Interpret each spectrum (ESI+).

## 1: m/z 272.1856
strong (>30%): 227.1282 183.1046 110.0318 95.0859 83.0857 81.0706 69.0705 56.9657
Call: The ion is C14H26NO4+. Estimated probability 0.93. Collision energy 27.5.
Assigned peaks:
  m/z 69.0705 C5H9+
  m/z 81.0706 C6H9+ (loss of C8H17NO4)
  m/z 83.0857 C6H11+ (loss of C8H15NO4)
  m/z 95.0859 C7H11+ (loss of C7H15NO4)
  m/z 227.1282 C12H19O4+ (loss of C2H7N)

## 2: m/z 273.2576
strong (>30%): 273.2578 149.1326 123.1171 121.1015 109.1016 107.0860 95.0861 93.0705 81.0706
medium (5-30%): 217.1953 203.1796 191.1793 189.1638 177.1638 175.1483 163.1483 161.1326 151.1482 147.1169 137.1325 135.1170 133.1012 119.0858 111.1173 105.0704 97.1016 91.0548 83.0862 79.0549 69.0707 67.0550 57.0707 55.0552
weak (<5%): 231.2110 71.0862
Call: The ion is C20H33+. Estimated probability 1.00. Collision energy 27.5.
Assigned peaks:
  m/z 55.0552 C4H7+
  m/z 57.0707 C4H9+
  m/z 67.0550 C5H7+
  m/z 69.0707 C5H9+
  m/z 71.0862 C5H11+
  m/z 79.0549 C6H7+ (loss of C14H26)
  m/z 81.0706 C6H9+ (loss of C14H24)
  m/z 83.0862 C6H11+ (loss of C14H22)
  m/z 91.0548 C7H7+ (loss of C13H26)
  m/z 93.0705 C7H9+ (loss of C13H24)
  m/z 95.0861 C7H11+ (loss of C13H22)
  m/z 97.1016 C7H13+ (loss of C13H20)
  m/z 105.0704 C8H9+ (loss of C12H24)
  m/z 107.0860 C8H11+ (loss of C12H22)
  m/z 109.1016 C8H13+ (loss of C12H20)
  m/z 111.1173 C8H15+ (loss of C12H18)
  m/z 119.0858 C9H11+ (loss of C11H22)
  m/z 121.1015 C9H13+ (loss of C11H20)
  m/z 123.1171 C9H15+ (loss of C11H18)
  m/z 133.1012 C10H13+ (loss of C10H20)
  m/z 135.1170 C10H15+ (loss of C10H18)
  m/z 137.1325 C10H17+ (loss of C10H16)
  m/z 147.1169 C11H15+ (loss of C9H18)
  m/z 149.1326 C11H17+ (loss of C9H16)
  m/z 151.1482 C11H19+ (loss of C9H14)
  m/z 161.1326 C12H17+ (loss of C8H16)
  m/z 163.1483 C12H19+ (loss of C8H14)
  m/z 175.1483 C13H19+ (loss of C7H14)
  m/z 177.1638 C13H21+ (loss of C7H12)
  m/z 189.1638 C14H21+ (loss of C6H12)
  m/z 191.1793 C14H23+ (loss of C6H10)
  m/z 203.1796 C15H23+ (loss of C5H10)
  m/z 217.1953 C16H25+ (loss of C4H8)
  m/z 231.2110 C17H27+ (loss of C3H6)
  m/z 273.2578 C20H33+ precursor

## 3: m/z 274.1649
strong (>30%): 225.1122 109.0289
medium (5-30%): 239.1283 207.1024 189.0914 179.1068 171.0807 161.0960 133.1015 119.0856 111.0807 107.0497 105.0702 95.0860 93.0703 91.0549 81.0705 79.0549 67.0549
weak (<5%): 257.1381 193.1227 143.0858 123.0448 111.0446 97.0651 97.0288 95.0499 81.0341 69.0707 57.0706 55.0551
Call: Precursor ion composition C13H24NO5+; no structure assigned. Collision energy 27.5.
Assigned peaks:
  m/z 55.0551 C4H7+
  m/z 67.0549 C5H7+
  m/z 69.0707 C5H9+
  m/z 79.0549 C6H7+ (loss of C7H17NO5)
  m/z 81.0341 C5H5O+ (loss of C8H19NO4)
  m/z 81.0705 C6H9+ (loss of C7H15NO5)
  m/z 91.0549 C7H7+ (loss of C6H17NO5)
  m/z 93.0703 C7H9+ (loss of C6H15NO5)
  m/z 95.0499 C6H7O+ (loss of C7H17NO4)
  m/z 95.0860 C7H11+ (loss of C6H13NO5)
  m/z 97.0288 C5H5O2+ (loss of C8H19NO3)
  m/z 105.0702 C8H9+ (loss of C5H15NO5)
  m/z 107.0497 C7H7O+ (loss of C6H17NO4)
  m/z 109.0289 C6H5O2+ (loss of C7H19NO3)
  m/z 111.0446 C6H7O2+ (loss of C7H17NO3)
  m/z 111.0807 C7H11O+ (loss of C6H13NO4)
  m/z 119.0856 C9H11+ (loss of C4H13NO5)
  m/z 123.0448 C7H7O2+ (loss of C6H17NO3)
  m/z 133.1015 C10H13+ (loss of C3H11NO5)
  m/z 143.0858 C11H11+ (loss of C2H13NO5)
  m/z 161.0960 C11H13O+ (loss of C2H11NO4)
  m/z 171.0807 C12H11O+ (loss of CH13NO4)
  m/z 179.1068 C11H15O2+ (loss of C2H9NO3)
  m/z 189.0914 C12H13O2+ (loss of CH11NO3)
  m/z 207.1024 C12H15O3+ (loss of CH9NO2)
  m/z 225.1122 C12H17O4+ (loss of CH7NO)
  m/z 239.1283 C13H19O4+ (loss of H2O + NH3)

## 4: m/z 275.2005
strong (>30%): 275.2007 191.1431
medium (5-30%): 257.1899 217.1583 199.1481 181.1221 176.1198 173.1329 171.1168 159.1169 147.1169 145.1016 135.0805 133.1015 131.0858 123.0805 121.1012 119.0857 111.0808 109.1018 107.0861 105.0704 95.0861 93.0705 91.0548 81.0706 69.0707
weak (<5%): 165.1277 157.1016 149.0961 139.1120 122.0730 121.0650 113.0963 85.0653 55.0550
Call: The ion is C18H27O2+. Estimated probability 1.00. Collision energy 27.5.
Chance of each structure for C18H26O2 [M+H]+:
  0.36 CC(=O)C=CC=C(C)C=CC12OC1(C)CCCC2(C)C
  0.17 CC(=O)CCC=C(C)C=CC1=C(C)C(=O)CCC1(C)C
  0.04 CC(=O)CCC=C(C)C=CC1C(C)=CC(=O)CC1(C)C
  0.04 CC(=O)C=CC1(C)C(C)CCC2(C)C(C)=CC(=O)CC21
  0.39 other
Assigned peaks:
  m/z 55.0550 C4H7+
  m/z 69.0707 C5H9+
  m/z 81.0706 C6H9+ (loss of C12H18O2)
  m/z 85.0653 C5H9O+ (loss of C13H18O)
  m/z 91.0548 C7H7+ (loss of C11H20O2)
  m/z 93.0705 C7H9+ (loss of C11H18O2)
  m/z 95.0861 C7H11+ (loss of C11H16O2)
  m/z 105.0704 C8H9+ (loss of C10H18O2)
  m/z 107.0861 C8H11+ (loss of C10H16O2)
  m/z 109.1018 C8H13+ (loss of C10H14O2)
  m/z 111.0808 C7H11O+ (loss of C11H16O)
  m/z 113.0963 C7H13O+ (loss of C11H14O)
  m/z 119.0857 C9H11+ (loss of C9H16O2)
  m/z 121.0650 C8H9O+ (loss of C10H18O)
  m/z 121.1012 C9H13+ (loss of C9H14O2)
  m/z 123.0805 C8H11O+ (loss of C10H16O)
  m/z 131.0858 C10H11+ (loss of C8H16O2)
  m/z 133.1015 C10H13+ (loss of C8H14O2)
  m/z 135.0805 C9H11O+ (loss of C9H16O)
  m/z 145.1016 C11H13+ (loss of C7H14O2)
  m/z 147.1169 C11H15+ (loss of C7H12O2)
  m/z 157.1016 C12H13+ (loss of C6H14O2)
  m/z 159.1169 C12H15+ (loss of C6H12O2)
  m/z 171.1168 C13H15+ (loss of C5H12O2)
  m/z 173.1329 C13H17+ (loss of C5H10O2)
  m/z 181.1221 C11H17O2+ (loss of C7H10)
  m/z 191.1431 C13H19O+ (loss of C5H8O)
  m/z 199.1481 C15H19+ (loss of C3H8O2)
  m/z 275.2007 C18H27O2+ precursor

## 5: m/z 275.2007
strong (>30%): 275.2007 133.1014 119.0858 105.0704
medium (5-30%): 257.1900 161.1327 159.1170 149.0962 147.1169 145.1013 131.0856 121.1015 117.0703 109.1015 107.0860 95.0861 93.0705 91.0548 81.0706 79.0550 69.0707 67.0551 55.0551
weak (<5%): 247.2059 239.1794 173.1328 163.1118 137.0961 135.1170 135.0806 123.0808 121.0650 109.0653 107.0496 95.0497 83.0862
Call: The ion is C18H27O2+. Class: Fatty Acyls. Estimated probability 1.00. Collision energy 27.5.
Assigned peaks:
  m/z 55.0551 C4H7+
  m/z 67.0551 C5H7+
  m/z 69.0707 C5H9+
  m/z 79.0550 C6H7+ (loss of C12H20O2)
  m/z 81.0706 C6H9+ (loss of C12H18O2)
  m/z 83.0862 C6H11+ (loss of C12H16O2)
  m/z 91.0548 C7H7+ (loss of C11H20O2)
  m/z 93.0705 C7H9+ (loss of C11H18O2)
  m/z 95.0497 C6H7O+ (loss of C12H20O)
  m/z 95.0861 C7H11+ (loss of C11H16O2)
  m/z 105.0704 C8H9+ (loss of C10H18O2)
  m/z 107.0496 C7H7O+ (loss of C11H20O)
  m/z 107.0860 C8H11+ (loss of C10H16O2)
  m/z 109.0653 C7H9O+ (loss of C11H18O)
  m/z 109.1015 C8H13+ (loss of C10H14O2)
  m/z 117.0703 C9H9+ (loss of C9H18O2)
  m/z 119.0858 C9H11+ (loss of C9H16O2)
  m/z 121.0650 C8H9O+ (loss of C10H18O)
  m/z 121.1015 C9H13+ (loss of C9H14O2)
  m/z 123.0808 C8H11O+ (loss of C10H16O)
  m/z 131.0856 C10H11+ (loss of C8H16O2)
  m/z 133.1014 C10H13+ (loss of C8H14O2)
  m/z 135.0806 C9H11O+ (loss of C9H16O)
  m/z 135.1170 C10H15+ (loss of C8H12O2)
  m/z 137.0961 C9H13O+ (loss of C9H14O)
  m/z 145.1013 C11H13+ (loss of C7H14O2)
  m/z 147.1169 C11H15+ (loss of C7H12O2)
  m/z 149.0962 C10H13O+ (loss of C8H14O)
  m/z 159.1170 C12H15+ (loss of C6H12O2)
  m/z 161.1327 C12H17+ (loss of C6H10O2)
  m/z 163.1118 C11H15O+ (loss of C7H12O)
  m/z 173.1328 C13H17+ (loss of C5H10O2)
  m/z 239.1794 C18H23+ (loss of 2 H2O)
  m/z 247.2059 C17H27O+ (loss of CO)
  m/z 257.1900 C18H25O+ (loss of H2O)
  m/z 275.2007 C18H27O2+ precursor

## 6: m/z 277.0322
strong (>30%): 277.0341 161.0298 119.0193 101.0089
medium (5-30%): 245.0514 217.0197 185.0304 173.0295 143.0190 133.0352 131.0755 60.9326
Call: Unassigned. Collision energy 27.5.

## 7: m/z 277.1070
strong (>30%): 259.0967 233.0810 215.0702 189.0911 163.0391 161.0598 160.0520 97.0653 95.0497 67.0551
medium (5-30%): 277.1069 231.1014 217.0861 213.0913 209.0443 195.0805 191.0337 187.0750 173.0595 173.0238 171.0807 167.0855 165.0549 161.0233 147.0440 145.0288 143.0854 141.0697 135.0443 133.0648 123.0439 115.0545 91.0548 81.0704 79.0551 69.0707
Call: C15H17O5+; most likely C15H16O5 as [M+H]+. No structure assigned. Estimated probability 0.80. Collision energy 27.5.
Assigned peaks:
  m/z 67.0551 C5H7+
  m/z 69.0707 C5H9+
  m/z 79.0551 C6H7+ (loss of C9H10O5)
  m/z 81.0704 C6H9+ (loss of C9H8O5)
  m/z 91.0548 C7H7+ (loss of C8H10O5)
  m/z 95.0497 C6H7O+ (loss of C9H10O4)
  m/z 97.0653 C6H9O+ (loss of C9H8O4)
  m/z 115.0545 C9H7+ (loss of C6H10O5)
  m/z 123.0439 C7H7O2+ (loss of C8H10O3)
  m/z 133.0648 C9H9O+ (loss of C6H8O4)
  m/z 135.0443 C8H7O2+ (loss of C7H10O3)
  m/z 141.0697 C11H9+ (loss of C4H8O5)
  m/z 143.0854 C11H11+ (loss of C4H6O5)
  m/z 145.0288 C9H5O2+ (loss of C6H12O3)
  m/z 147.0440 C9H7O2+ (loss of C6H10O3)
  m/z 160.0520 C10H8O2+•
  m/z 161.0233 C9H5O3+ (loss of C6H12O2)
  m/z 161.0598 C10H9O2+ (loss of C5H8O3)
  m/z 163.0391 C9H7O3+ (loss of C6H10O2)
  m/z 165.0549 C9H9O3+ (loss of C6H8O2)
  m/z 167.0855 C13H11+ (loss of C2H6O5)
  m/z 171.0807 C12H11O+ (loss of C3H6O4)
  m/z 173.0595 C11H9O2+ (loss of C4H8O3)
  m/z 189.0911 C12H13O2+ (loss of C3H4O3)
  m/z 191.0337 C10H7O4+ (loss of C5H10O)
  m/z 195.0805 C14H11O+ (loss of CH6O4)
  m/z 209.0443 C10H9O5+ (loss of C5H8)
  m/z 213.0913 C14H13O2+ (loss of CH2O2 + H2O)
  m/z 215.0702 C13H11O3+ (loss of C2H6O2)
  m/z 217.0861 C13H13O3+ (loss of C2H4O2)
  m/z 233.0810 C13H13O4+ (loss of C2H4O)
  m/z 259.0967 C15H15O4+ (loss of H2O)
  m/z 277.1069 C15H17O5+ precursor

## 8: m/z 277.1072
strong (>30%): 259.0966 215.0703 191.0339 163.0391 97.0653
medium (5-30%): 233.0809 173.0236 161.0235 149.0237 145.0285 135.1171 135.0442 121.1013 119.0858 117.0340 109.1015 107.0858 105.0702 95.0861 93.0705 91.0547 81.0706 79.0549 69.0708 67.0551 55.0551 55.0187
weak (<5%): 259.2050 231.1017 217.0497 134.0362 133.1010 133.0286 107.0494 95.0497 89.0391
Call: The ion is C15H17O5+. Estimated probability 0.96. Collision energy 27.5.
Assigned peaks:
  m/z 55.0187 C3H3O+
  m/z 55.0551 C4H7+
  m/z 67.0551 C5H7+
  m/z 69.0708 C5H9+
  m/z 79.0549 C6H7+ (loss of C9H10O5)
  m/z 81.0706 C6H9+ (loss of C9H8O5)
  m/z 89.0391 C7H5+ (loss of C8H12O5)
  m/z 91.0547 C7H7+ (loss of C8H10O5)
  m/z 93.0705 C7H9+ (loss of C8H8O5)
  m/z 95.0497 C6H7O+ (loss of C9H10O4)
  m/z 95.0861 C7H11+ (loss of C8H6O5)
  m/z 97.0653 C6H9O+ (loss of C9H8O4)
  m/z 105.0702 C8H9+ (loss of C7H8O5)
  m/z 107.0494 C7H7O+ (loss of C8H10O4)
  m/z 107.0858 C8H11+ (loss of C7H6O5)
  m/z 109.1015 C8H13+ (loss of C7H4O5)
  m/z 117.0340 C8H5O+ (loss of C7H12O4)
  m/z 119.0858 C9H11+ (loss of C6H6O5)
  m/z 121.1013 C9H13+ (loss of C6H4O5)
  m/z 133.0286 C8H5O2+ (loss of C7H12O3)
  m/z 135.0442 C8H7O2+ (loss of C7H10O3)
  m/z 145.0285 C9H5O2+ (loss of C6H12O3)
  m/z 149.0237 C8H5O3+ (loss of C7H12O2)
  m/z 161.0235 C9H5O3+ (loss of C6H12O2)
  m/z 163.0391 C9H7O3+ (loss of C6H10O2)
  m/z 191.0339 C10H7O4+ (loss of C5H10O)
  m/z 215.0703 C13H11O3+ (loss of C2H6O2)
  m/z 217.0497 C12H9O4+ (loss of C3H8O)
  m/z 231.1017 C14H15O3+ (loss of CH2O2)
  m/z 233.0809 C13H13O4+ (loss of C2H4O)
  m/z 259.0966 C15H15O4+ (loss of H2O)

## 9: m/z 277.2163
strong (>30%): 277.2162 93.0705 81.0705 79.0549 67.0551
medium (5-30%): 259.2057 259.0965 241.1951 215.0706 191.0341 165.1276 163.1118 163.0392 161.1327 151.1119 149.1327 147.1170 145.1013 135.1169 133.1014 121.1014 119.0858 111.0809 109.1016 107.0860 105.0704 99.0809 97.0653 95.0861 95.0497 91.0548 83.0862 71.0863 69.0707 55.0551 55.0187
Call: The ion is C18H29O2+. Estimated probability 1.00. Collision energy 27.5.
Assigned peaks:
  m/z 55.0187 C3H3O+
  m/z 55.0551 C4H7+
  m/z 67.0551 C5H7+
  m/z 69.0707 C5H9+
  m/z 71.0863 C5H11+
  m/z 79.0549 C6H7+ (loss of C12H22O2)
  m/z 81.0705 C6H9+ (loss of C12H20O2)
  m/z 83.0862 C6H11+ (loss of C12H18O2)
  m/z 91.0548 C7H7+ (loss of C11H22O2)
  m/z 93.0705 C7H9+ (loss of C11H20O2)
  m/z 95.0497 C6H7O+ (loss of C12H22O)
  m/z 95.0861 C7H11+ (loss of C11H18O2)
  m/z 97.0653 C6H9O+ (loss of C12H20O)
  m/z 99.0809 C6H11O+ (loss of C12H18O)
  m/z 105.0704 C8H9+ (loss of C10H20O2)
  m/z 107.0860 C8H11+ (loss of C10H18O2)
  m/z 109.1016 C8H13+ (loss of C10H16O2)
  m/z 111.0809 C7H11O+ (loss of C11H18O)
  m/z 119.0858 C9H11+ (loss of C9H18O2)
  m/z 121.1014 C9H13+ (loss of C9H16O2)
  m/z 133.1014 C10H13+ (loss of C8H16O2)
  m/z 135.1169 C10H15+ (loss of C8H14O2)
  m/z 145.1013 C11H13+ (loss of C7H16O2)
  m/z 147.1170 C11H15+ (loss of C7H14O2)
  m/z 149.1327 C11H17+ (loss of C7H12O2)
  m/z 151.1119 C10H15O+ (loss of C8H14O)
  m/z 161.1327 C12H17+ (loss of C6H12O2)
  m/z 163.1118 C11H15O+ (loss of C7H14O)
  m/z 165.1276 C11H17O+ (loss of C7H12O)
  m/z 241.1951 C18H25+ (loss of 2 H2O)
  m/z 259.2057 C18H27O+ (loss of H2O)
  m/z 277.2162 C18H29O2+ precursor

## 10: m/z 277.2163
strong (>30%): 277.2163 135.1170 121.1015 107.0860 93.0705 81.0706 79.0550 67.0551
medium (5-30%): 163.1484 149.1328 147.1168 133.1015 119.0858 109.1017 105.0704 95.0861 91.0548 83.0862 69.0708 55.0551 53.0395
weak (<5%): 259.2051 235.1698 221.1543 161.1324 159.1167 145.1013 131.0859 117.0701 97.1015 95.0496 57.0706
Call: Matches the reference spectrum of FA 18:3;O: C18H30O3, ion [M+H-H2O]+. Collision energy 27.5.
Assigned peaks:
  m/z 55.0551 C4H7+
  m/z 57.0706 C4H9+
  m/z 67.0551 C5H7+
  m/z 69.0708 C5H9+
  m/z 79.0550 C6H7+ (loss of C12H22O2)
  m/z 81.0706 C6H9+ (loss of C12H20O2)
  m/z 83.0862 C6H11+ (loss of C12H18O2)
  m/z 91.0548 C7H7+ (loss of C11H22O2)
  m/z 93.0705 C7H9+ (loss of C11H20O2)
  m/z 95.0496 C6H7O+ (loss of C12H22O)
  m/z 95.0861 C7H11+ (loss of C11H18O2)
  m/z 97.1015 C7H13+ (loss of C11H16O2)
  m/z 105.0704 C8H9+ (loss of C10H20O2)
  m/z 107.0860 C8H11+ (loss of C10H18O2)
  m/z 109.1017 C8H13+ (loss of C10H16O2)
  m/z 117.0701 C9H9+ (loss of C9H20O2)
  m/z 119.0858 C9H11+ (loss of C9H18O2)
  m/z 121.1015 C9H13+ (loss of C9H16O2)
  m/z 131.0859 C10H11+ (loss of C8H18O2)
  m/z 133.1015 C10H13+ (loss of C8H16O2)
  m/z 135.1170 C10H15+ (loss of C8H14O2)
  m/z 145.1013 C11H13+ (loss of C7H16O2)
  m/z 147.1168 C11H15+ (loss of C7H14O2)
  m/z 149.1328 C11H17+ (loss of C7H12O2)
  m/z 159.1167 C12H15+ (loss of C6H14O2)
  m/z 161.1324 C12H17+ (loss of C6H12O2)
  m/z 163.1484 C12H19+ (loss of C6H10O2)
  m/z 221.1543 C14H21O2+ (loss of C4H8)
  m/z 235.1698 C15H23O2+ (loss of C3H6)
  m/z 277.2163 C18H29O2+ precursor

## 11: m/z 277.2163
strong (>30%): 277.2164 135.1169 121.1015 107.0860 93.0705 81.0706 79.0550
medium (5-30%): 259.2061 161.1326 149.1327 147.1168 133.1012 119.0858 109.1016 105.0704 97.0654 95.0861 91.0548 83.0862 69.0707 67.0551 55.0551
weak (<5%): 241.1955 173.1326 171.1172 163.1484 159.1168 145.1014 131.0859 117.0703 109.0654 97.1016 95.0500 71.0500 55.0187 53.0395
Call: The ion is C18H29O2+. Estimated probability 1.00. Collision energy 27.5.
Assigned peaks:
  m/z 53.0395 C4H5+
  m/z 55.0187 C3H3O+
  m/z 55.0551 C4H7+
  m/z 67.0551 C5H7+
  m/z 69.0707 C5H9+
  m/z 71.0500 C4H7O+
  m/z 79.0550 C6H7+ (loss of C12H22O2)
  m/z 81.0706 C6H9+ (loss of C12H20O2)
  m/z 83.0862 C6H11+ (loss of C12H18O2)
  m/z 91.0548 C7H7+ (loss of C11H22O2)
  m/z 93.0705 C7H9+ (loss of C11H20O2)
  m/z 95.0500 C6H7O+ (loss of C12H22O)
  m/z 95.0861 C7H11+ (loss of C11H18O2)
  m/z 97.0654 C6H9O+ (loss of C12H20O)
  m/z 97.1016 C7H13+ (loss of C11H16O2)
  m/z 105.0704 C8H9+ (loss of C10H20O2)
  m/z 107.0860 C8H11+ (loss of C10H18O2)
  m/z 109.0654 C7H9O+ (loss of C11H20O)
  m/z 109.1016 C8H13+ (loss of C10H16O2)
  m/z 117.0703 C9H9+ (loss of C9H20O2)
  m/z 119.0858 C9H11+ (loss of C9H18O2)
  m/z 121.1015 C9H13+ (loss of C9H16O2)
  m/z 131.0859 C10H11+ (loss of C8H18O2)
  m/z 133.1012 C10H13+ (loss of C8H16O2)
  m/z 135.1169 C10H15+ (loss of C8H14O2)
  m/z 145.1014 C11H13+ (loss of C7H16O2)
  m/z 147.1168 C11H15+ (loss of C7H14O2)
  m/z 149.1327 C11H17+ (loss of C7H12O2)
  m/z 159.1168 C12H15+ (loss of C6H14O2)
  m/z 161.1326 C12H17+ (loss of C6H12O2)
  m/z 163.1484 C12H19+ (loss of C6H10O2)
  m/z 173.1326 C13H17+ (loss of C5H12O2)
  m/z 241.1955 C18H25+ (loss of 2 H2O)
  m/z 259.2061 C18H27O+ (loss of H2O)
  m/z 277.2164 C18H29O2+ precursor

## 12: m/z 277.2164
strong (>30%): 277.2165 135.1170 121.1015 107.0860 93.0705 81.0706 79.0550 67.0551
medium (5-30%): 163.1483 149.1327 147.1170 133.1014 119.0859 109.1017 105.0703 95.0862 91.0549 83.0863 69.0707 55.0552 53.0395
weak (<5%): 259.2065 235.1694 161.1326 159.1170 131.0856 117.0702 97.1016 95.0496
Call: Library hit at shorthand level: FA 18:3;O | C18H30O3 | [M+H-H2O]+. Only the carbons, unsaturation and extra oxygens of the chain are known. Collision energy 27.5.
Assigned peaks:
  m/z 55.0552 C4H7+
  m/z 67.0551 C5H7+
  m/z 69.0707 C5H9+
  m/z 79.0550 C6H7+ (loss of C12H22O2)
  m/z 81.0706 C6H9+ (loss of C12H20O2)
  m/z 83.0863 C6H11+ (loss of C12H18O2)
  m/z 91.0549 C7H7+ (loss of C11H22O2)
  m/z 93.0705 C7H9+ (loss of C11H20O2)
  m/z 95.0496 C6H7O+ (loss of C12H22O)
  m/z 95.0862 C7H11+ (loss of C11H18O2)
  m/z 97.1016 C7H13+ (loss of C11H16O2)
  m/z 105.0703 C8H9+ (loss of C10H20O2)
  m/z 107.0860 C8H11+ (loss of C10H18O2)
  m/z 109.1017 C8H13+ (loss of C10H16O2)
  m/z 117.0702 C9H9+ (loss of C9H20O2)
  m/z 119.0859 C9H11+ (loss of C9H18O2)
  m/z 121.1015 C9H13+ (loss of C9H16O2)
  m/z 131.0856 C10H11+ (loss of C8H18O2)
  m/z 133.1014 C10H13+ (loss of C8H16O2)
  m/z 135.1170 C10H15+ (loss of C8H14O2)
  m/z 147.1170 C11H15+ (loss of C7H14O2)
  m/z 149.1327 C11H17+ (loss of C7H12O2)
  m/z 159.1170 C12H15+ (loss of C6H14O2)
  m/z 161.1326 C12H17+ (loss of C6H12O2)
  m/z 163.1483 C12H19+ (loss of C6H10O2)
  m/z 235.1694 C15H23O2+ (loss of C3H6)
  m/z 259.2065 C18H27O+ (loss of H2O)
  m/z 277.2165 C18H29O2+ precursor

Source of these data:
Organism listed for the study: Canna indica
MS platform: Q Exactive
Project: Reference metabolome of Canna indica, several tissues, redundant spectra removed
